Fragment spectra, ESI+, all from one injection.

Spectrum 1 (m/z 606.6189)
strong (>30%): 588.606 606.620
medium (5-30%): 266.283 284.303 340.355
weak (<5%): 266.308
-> Composition C40H80NO2+; not identified further. Likely class: Sphingolipids. RT 8.6 min.
Structure candidates for C40H79NO2 [M+H]+, most likely first: N-[(E,2S,3R)-3-hydroxyoctadec-4-en-2-yl]docosanamide, CCCCCCCCCCCCCC=CC(O)C(C)NC(=O)CCCCCCCCCCCCCCCCCCCCC: 0.43; CCCCCCCCCCCCCC=CC(O)CCNC(=O)CCCCCCCCCCCCCCCCCCCCC (in silico): 0.03; CCCCCCCCCCCCCC=CCC(CO)NC(=O)CCCCCCCCCCCCCCCCCCCCC (in silico): 0.03; other: 0.51

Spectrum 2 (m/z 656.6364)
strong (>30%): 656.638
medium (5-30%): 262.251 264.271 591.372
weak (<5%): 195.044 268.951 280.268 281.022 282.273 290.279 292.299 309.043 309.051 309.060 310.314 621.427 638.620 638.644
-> Lipid: Cer 44:3;O2 (C44H83NO3, [M+H-H2O]+). Sum composition; the individual chains are not resolved. RT 8.5 min.

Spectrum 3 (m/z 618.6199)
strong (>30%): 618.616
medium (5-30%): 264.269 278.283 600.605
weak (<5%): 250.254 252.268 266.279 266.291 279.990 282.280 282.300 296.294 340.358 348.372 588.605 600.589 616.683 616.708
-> Level 3: Cer 41:1;O2 | C41H81NO3 | [M+H-H2O]+. Sum composition; the individual chains are not resolved. RT 8.6 min.

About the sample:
Species named by the depositors: Homo sapiens/Rattus norvegicus
Run details: method: QTOF positive mode
Project: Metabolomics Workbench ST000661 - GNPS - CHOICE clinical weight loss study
